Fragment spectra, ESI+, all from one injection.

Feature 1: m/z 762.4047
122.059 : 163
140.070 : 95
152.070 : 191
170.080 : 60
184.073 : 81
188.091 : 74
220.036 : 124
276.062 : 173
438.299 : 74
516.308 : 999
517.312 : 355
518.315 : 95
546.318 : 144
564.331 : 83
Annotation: No annotation. Retention time: 6.2 min.

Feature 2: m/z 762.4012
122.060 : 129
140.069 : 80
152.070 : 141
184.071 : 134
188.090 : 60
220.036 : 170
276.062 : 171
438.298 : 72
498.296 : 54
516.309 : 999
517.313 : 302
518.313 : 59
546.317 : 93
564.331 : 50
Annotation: Unassigned. Retention time: 6.2 min.

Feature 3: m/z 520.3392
86.098 : 110
104.107 : 249 = C5H14NO+
123.042 : 41
125.000 : 59 = C2H6O4P+
139.006 : 27
166.060 : 29
179.067 : 41
181.084 : 34
184.072 : 999 = C5H15NO4P+
185.080 : 49 = C9H13O4+
237.110 : 49
337.275 : 51
502.332 : 43
520.338 : 83 = precursor
Annotation: Fragments are those of a lysophosphatidylcholine. Mass fits LPC 18:2, C26H50NO7P, as [M+H]+. Retention time: 6.3 min.

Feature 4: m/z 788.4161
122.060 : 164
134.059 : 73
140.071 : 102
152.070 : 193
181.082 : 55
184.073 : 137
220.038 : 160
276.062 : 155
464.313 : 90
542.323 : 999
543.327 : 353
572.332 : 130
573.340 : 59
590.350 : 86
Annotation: No confident match or formula. Retention time: 6.3 min.

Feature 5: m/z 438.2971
123.079 : 33
137.057 : 49
139.004 : 43
155.007 : 36
157.018 : 40
189.044 : 34
193.081 : 39
213.046 : 35
265.078 : 32
266.283 : 999 = C18H36N+
267.287 : 279
284.293 : 278 = C18H38NO+
285.300 : 55
364.259 : 39
Annotation: Likely formula C21H44NO6P ([M+H]+, ion C21H45NO6P+). Class: Glycerophospholipids. Confidence 0.96. Retention time: 6.5 min.

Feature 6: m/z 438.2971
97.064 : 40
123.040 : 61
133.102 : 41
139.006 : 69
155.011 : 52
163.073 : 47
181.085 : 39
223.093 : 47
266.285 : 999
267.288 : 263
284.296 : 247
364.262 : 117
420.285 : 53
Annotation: Not annotated. Retention time: 6.6 min.

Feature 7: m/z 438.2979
84.082 : 33
98.985 : 34
155.010 : 70 = C3H8O5P+
266.284 : 999 = C18H36N+
267.288 : 232
268.290 : 21
284.294 : 254 = C18H38NO+
285.299 : 69
364.262 : 80 = C18H39NO4P+ (loss of C3H6O2)
365.265 : 24
420.286 : 46 = C21H43NO5P+ (loss of H2O)
438.296 : 87 = precursor
Annotation: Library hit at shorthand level: LPE O-16:1 | C21H44NO6P | [M+H]+. The chain is known only by its carbons and double bonds. Belongs to ether lysophosphatidylethanolamine. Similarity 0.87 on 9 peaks. Retention time: 6.6 min.

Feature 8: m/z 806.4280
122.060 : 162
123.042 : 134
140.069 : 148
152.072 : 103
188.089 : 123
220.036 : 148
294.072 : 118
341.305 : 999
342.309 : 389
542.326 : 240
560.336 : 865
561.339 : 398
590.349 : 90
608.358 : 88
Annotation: Unknown. Retention time: 6.6 min.

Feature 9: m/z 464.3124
98.983 : 52 = H4O4P+
109.100 : 49
123.080 : 49 = C8H11O+
137.057 : 38
155.010 : 44 = C3H8O5P+
157.016 : 38
292.299 : 999 = C20H38N+
293.302 : 335
310.310 : 292 = C20H40NO+
311.311 : 88
327.286 : 72
390.275 : 84 = C20H41NO4P+ (loss of C3H6O2)
446.299 : 63
464.312 : 106 = precursor
Annotation: Likely formula C23H46NO6P ([M+H]+, ion C23H47NO6P+). Class: Glycerophospholipids. Confidence 0.98. Retention time: 6.7 min.
Candidates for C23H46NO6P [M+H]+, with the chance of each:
- CCCCCC=CCC=CCCCCCCCCNCCOP(=O)(O)OCC(O)CO (in silico): 0.14
- not listed: 0.86

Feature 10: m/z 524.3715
86.097 : 55 = C5H12N+
104.107 : 225 = C5H14NO+
105.110 : 21
124.999 : 62 = C2H6O4P+
184.073 : 999 = C5H15NO4P+
185.076 : 65
258.110 : 23
341.305 : 126 = C21H41O3+
342.307 : 32
506.359 : 40 = C26H53NO6P+ (loss of H2O)
524.371 : 122 = precursor
Annotation: LPC 18:0, C26H54NO7P, [M+H]+; lysophosphatidylcholine by its class-specific fragments. Retention time: 7.1 min.

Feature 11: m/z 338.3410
71.086 : 100 = C5H11+
83.085 : 185 = C6H11+
93.069 : 78 = C7H9+
95.086 : 112 = C7H11+
107.085 : 103 = C8H11+
109.101 : 91 = C8H13+
111.079 : 93
121.103 : 82
123.080 : 92 = C8H11O+
135.116 : 123 = C10H15+
149.131 : 83 = C11H17+
209.080 : 110
284.293 : 88 = C18H38NO+ (loss of C4H6)
338.341 : 999 = precursor
Annotation: Composition C22H44NO+; not identified further. Confidence 1.00. Retention time: 9.8 min.

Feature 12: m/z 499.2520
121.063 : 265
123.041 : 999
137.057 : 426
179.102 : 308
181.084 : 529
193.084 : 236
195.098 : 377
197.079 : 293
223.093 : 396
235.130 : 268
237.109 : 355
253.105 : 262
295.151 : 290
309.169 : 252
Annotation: No confident match or formula. Retention time: 11.8 min.

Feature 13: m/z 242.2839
100.112 : 320 = C6H14N+
124.084 : 55
130.158 : 147 = C8H20N+
142.158 : 809 = C9H20N+
143.166 : 54
184.206 : 281 = C12H26N+ (loss of C4H10)
186.222 : 388
192.874 : 59
242.283 : 999 = precursor
Annotation: Tetrabutylammonium, CCCC[N+](CCCC)(CCCC)CCCC; C16H36N, [M]+. No standard was run. Class: Organonitrogen compounds. Confidence 0.96. Retention time: 12.2 min.
Candidates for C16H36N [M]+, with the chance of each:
- Tetrabutylammonium, CCCC[N+](CCCC)(CCCC)CCCC: 0.96
- not listed: 0.04

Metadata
Organism: Homo sapiens
Acquired on: maXis
Sample metadata: material: milk feed; clinical group: preterm infant; method: C18 RP-UHPLC, positive mode, Bruker maXis
Title: CMI - IPH - The Association Between Milk Feedings in the Preterm Population
Accession: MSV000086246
